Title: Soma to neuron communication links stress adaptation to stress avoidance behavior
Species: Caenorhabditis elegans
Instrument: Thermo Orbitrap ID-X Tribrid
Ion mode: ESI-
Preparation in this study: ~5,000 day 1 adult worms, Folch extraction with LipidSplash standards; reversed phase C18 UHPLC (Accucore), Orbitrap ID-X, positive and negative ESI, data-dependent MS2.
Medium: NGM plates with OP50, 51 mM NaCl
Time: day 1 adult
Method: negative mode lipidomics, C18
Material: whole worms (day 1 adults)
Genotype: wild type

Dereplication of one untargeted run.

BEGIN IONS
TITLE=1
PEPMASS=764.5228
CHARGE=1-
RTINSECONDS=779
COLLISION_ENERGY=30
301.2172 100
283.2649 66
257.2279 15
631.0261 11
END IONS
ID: C43H75NO8P-; most likely C43H76NO8P as [M-H]-. No structure assigned. Class: Glycerophospholipids.

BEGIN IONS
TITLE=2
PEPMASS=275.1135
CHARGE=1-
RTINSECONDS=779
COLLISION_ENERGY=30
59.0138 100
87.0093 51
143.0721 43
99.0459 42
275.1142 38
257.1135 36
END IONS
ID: Composition C12H19O7-; not identified further.

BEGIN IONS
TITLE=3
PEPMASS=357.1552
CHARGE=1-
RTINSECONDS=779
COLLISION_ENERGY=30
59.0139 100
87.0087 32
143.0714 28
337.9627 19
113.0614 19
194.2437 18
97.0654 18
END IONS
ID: Composition C17H25O8-; not identified further.

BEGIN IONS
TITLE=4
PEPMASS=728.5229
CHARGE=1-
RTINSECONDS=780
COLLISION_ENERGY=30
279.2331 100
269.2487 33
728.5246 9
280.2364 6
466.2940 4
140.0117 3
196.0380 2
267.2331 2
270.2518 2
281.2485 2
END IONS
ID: phosphatidylethanolamine; PE 17:0_18:2; C40H76NO8P; [M-H]-.

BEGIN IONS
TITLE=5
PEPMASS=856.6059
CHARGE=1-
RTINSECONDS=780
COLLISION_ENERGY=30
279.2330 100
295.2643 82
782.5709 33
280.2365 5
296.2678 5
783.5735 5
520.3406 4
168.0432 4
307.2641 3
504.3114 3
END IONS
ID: Level 3: PC 18:2_19:1 | C45H84NO8P | [M+CH3COO]-. Chain lengths come from the fragments; sn-positions and double-bond positions are open.

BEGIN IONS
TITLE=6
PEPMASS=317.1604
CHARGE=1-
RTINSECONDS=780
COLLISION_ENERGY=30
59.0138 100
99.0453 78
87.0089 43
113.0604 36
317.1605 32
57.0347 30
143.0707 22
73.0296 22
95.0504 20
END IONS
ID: Composition C15H25O7-; not identified further.

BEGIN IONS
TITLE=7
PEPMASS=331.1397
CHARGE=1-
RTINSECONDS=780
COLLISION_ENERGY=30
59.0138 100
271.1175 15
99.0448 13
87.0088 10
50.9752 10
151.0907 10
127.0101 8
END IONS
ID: Composition C15H23O8-; not identified further.

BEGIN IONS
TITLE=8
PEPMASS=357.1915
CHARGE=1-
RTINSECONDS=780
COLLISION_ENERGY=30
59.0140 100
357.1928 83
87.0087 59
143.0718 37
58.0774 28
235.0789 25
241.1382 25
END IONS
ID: Composition C18H29O7-; not identified further.

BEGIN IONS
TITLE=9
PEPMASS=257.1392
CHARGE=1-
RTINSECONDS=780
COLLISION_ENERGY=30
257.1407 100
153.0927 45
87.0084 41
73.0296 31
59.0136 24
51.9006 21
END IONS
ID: Composition C13H21O5-; not identified further.

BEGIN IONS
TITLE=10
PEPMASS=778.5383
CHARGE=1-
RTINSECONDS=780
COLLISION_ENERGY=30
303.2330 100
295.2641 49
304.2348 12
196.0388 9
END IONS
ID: Fragments: 303.2330 C20H31O2-, 295.2641 C19H35O2-. C44H77NO8P-; most likely C44H78NO8P as [M-H]-. No structure assigned. Class: Glycerophospholipids.

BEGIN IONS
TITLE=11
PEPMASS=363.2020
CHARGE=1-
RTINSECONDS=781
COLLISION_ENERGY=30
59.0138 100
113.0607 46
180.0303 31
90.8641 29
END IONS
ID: Fragment formulas: 113.0607 C6H9O2-, 59.0138 C2H3O2-. Composition C17H31O8-; not identified further.

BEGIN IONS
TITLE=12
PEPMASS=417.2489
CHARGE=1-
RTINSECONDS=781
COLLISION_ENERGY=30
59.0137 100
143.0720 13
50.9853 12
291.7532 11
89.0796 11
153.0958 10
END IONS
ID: Composition C21H37O8-; not identified further.

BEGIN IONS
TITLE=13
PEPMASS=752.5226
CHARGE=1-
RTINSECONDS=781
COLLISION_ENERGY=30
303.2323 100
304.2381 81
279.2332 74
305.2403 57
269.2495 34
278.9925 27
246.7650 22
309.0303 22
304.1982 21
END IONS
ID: C42H75NO8P-; most likely C42H76NO8P as [M-H]-. No structure assigned. Class: Glycerophospholipids.

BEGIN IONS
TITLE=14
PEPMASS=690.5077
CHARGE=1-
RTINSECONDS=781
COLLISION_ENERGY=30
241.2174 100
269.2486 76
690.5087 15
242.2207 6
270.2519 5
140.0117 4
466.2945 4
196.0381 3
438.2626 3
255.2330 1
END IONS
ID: phosphatidylethanolamine; PE 15:0_17:0; C37H74NO8P; [M-H]-. Branching and the place of the chain on the backbone are not determined.

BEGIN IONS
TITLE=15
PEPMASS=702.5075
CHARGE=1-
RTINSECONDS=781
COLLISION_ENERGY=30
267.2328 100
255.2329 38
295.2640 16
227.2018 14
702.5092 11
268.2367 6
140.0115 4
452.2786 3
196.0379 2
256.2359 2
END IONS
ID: PE 33:1, C38H74NO8P, [M-H]-; phosphatidylethanolamine by its class-specific fragments. Sum composition; the individual chains are not resolved.

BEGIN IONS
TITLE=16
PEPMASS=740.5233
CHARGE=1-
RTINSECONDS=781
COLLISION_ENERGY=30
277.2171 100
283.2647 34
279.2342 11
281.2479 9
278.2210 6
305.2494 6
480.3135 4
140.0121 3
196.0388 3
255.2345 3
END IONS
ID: PE 18:0_18:3, C41H76NO8P, [M-H]-; phosphatidylethanolamine by its class-specific fragments.

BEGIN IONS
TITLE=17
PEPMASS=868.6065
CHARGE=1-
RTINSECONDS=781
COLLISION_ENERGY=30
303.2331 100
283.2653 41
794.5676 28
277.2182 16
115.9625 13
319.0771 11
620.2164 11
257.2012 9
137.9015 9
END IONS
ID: Main product ions: 303.2331 C20H31O2-, 277.2182 C18H29O2-. Level 3: PC 18:0_20:4 | C46H84NO8P | [M+CH3COO]-.

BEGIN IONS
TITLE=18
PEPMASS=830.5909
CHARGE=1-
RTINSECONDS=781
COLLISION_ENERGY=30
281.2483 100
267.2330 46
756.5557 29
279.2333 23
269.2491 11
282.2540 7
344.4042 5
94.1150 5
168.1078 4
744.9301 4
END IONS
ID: Head-group and chain ions give phosphatidylcholine: PC 17:1_18:1, C43H82NO8P, [M+CH3COO]-. Chain lengths come from the fragments; sn-positions and double-bond positions are open.

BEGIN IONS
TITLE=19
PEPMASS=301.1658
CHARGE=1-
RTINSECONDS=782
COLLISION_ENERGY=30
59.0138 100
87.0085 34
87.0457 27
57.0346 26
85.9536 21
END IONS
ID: Composition C15H25O6-; not identified further.

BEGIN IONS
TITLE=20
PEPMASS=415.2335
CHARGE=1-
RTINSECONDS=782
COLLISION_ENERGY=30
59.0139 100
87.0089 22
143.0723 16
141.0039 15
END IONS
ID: Composition C21H35O8-; not identified further.

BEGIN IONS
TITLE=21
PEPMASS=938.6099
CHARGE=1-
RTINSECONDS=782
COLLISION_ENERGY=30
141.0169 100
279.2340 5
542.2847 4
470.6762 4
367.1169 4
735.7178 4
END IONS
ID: Unknown.

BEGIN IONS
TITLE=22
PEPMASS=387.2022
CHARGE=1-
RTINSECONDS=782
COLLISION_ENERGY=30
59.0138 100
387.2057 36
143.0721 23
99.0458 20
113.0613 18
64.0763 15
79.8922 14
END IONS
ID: Fragment formulas: 143.0721 C7H11O3-, 99.0458 C5H7O2-, 59.0138 C2H3O2-. Composition C19H31O8-; not identified further.

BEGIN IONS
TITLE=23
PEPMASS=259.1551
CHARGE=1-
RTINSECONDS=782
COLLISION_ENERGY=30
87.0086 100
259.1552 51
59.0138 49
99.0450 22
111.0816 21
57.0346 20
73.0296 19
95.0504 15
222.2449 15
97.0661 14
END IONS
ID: Composition C13H23O5-; not identified further.

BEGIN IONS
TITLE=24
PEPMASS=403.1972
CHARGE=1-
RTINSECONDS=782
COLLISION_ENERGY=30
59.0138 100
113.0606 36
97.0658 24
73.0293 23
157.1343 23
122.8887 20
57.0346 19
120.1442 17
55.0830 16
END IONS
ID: Composition C19H31O9-; not identified further.

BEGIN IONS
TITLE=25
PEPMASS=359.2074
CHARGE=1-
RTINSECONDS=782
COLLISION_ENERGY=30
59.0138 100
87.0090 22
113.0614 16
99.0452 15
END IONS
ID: Composition C18H31O7-; not identified further.

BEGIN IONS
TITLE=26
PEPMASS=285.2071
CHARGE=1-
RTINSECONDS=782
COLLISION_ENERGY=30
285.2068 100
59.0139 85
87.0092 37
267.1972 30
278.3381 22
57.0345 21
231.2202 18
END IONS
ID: Fragments: 87.0092 C3H3O3-, 59.0139 C2H3O2-. Composition C16H29O4-; not identified further.

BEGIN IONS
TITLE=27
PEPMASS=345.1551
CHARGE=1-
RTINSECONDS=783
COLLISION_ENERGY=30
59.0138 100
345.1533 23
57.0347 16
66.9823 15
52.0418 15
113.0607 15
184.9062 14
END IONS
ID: Peaks explained: 113.0607 C6H9O2-, 59.0138 C2H3O2-, 57.0347 C3H5O-. Composition C16H25O8-; not identified further.

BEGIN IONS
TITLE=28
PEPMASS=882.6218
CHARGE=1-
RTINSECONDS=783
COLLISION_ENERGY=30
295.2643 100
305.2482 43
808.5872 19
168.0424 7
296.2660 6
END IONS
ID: Fragments are those of a phosphatidylcholine. Mass fits PC 19:1_20:3, C47H86NO8P, as [M+CH3COO]-. Chain lengths come from the fragments; sn-positions and double-bond positions are open.

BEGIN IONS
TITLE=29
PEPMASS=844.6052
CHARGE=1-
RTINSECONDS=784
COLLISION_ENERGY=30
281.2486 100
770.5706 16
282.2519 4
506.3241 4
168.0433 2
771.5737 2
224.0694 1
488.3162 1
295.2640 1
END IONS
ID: Main product ions: 770.5706 C43H81NO8P-, 281.2486 C18H33O2-. Fragments are those of a phosphatidylcholine. Mass fits PC 18:1_18:1, C44H84NO8P, as [M+CH3COO]-. Double-bond positions are not determined.

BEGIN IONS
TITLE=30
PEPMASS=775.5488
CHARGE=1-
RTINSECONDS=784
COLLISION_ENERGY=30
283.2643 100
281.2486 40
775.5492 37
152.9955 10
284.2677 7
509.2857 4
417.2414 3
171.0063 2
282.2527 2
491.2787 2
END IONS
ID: Head-group and chain ions give phosphatidylglycerol (or its isomer BMP): PG 18:0_18:1, C42H81O10P, [M-H]-. Double-bond positions are not determined.

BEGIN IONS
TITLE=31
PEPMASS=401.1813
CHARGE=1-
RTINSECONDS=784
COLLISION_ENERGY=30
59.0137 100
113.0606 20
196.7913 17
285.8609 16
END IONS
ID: Fragment formulas: 113.0606 C6H9O2-, 59.0137 C2H3O2-. Composition C19H29O9-; not identified further.

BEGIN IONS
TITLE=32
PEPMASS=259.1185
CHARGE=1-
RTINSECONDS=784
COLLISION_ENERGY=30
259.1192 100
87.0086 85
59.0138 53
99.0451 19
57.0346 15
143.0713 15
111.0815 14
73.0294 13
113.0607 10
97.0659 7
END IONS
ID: Composition C12H19O6-; not identified further.

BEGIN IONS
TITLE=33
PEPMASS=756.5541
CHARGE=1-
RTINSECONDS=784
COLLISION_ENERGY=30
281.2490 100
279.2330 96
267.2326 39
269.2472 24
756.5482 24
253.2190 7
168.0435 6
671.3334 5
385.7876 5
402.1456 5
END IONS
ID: Peaks explained: 281.2490 C18H33O2-, 279.2330 C18H31O2-, 267.2326 C17H31O2-, 168.0435 C4H11NO4P-. C42H79NO8P-; most likely C42H80NO8P as [M-H]-. No structure assigned. Class: Glycerophospholipids.

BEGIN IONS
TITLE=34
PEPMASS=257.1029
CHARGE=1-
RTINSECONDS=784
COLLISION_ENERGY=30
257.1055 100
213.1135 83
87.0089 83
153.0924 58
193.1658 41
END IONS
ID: Composition C12H17O6-; not identified further.
Chance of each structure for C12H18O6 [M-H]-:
  tensyuic acid B, C=C(C(=O)O)C(CCCCCC(=O)OC)C(=O)O 5%
  Hexylitaconic acid E, C=C(C(=O)O)C(CCCCCOC(C)=O)C(=O)O 5%
  other 90%

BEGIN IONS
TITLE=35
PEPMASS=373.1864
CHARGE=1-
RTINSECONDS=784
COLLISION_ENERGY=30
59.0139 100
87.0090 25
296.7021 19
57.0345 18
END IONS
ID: Composition C18H29O8-; not identified further.

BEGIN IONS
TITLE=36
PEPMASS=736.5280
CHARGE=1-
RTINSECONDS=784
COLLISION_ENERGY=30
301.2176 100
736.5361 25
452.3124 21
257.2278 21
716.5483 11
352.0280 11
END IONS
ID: Tentative composition C42H75NO7P-.

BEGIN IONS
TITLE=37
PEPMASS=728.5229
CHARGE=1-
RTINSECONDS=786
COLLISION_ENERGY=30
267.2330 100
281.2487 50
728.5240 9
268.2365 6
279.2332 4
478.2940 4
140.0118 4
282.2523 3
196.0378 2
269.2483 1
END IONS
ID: Level 3: PE 17:1_18:1 | C40H76NO8P | [M-H]-. Double-bond positions are not determined.

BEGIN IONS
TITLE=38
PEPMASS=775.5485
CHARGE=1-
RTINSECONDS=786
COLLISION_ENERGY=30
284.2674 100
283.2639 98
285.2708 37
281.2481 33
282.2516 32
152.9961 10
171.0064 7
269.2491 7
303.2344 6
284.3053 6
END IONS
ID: Head-group and chain ions give phosphatidylglycerol (or its isomer BMP): PG 18:0_18:1, C42H81O10P, [M-H]-.
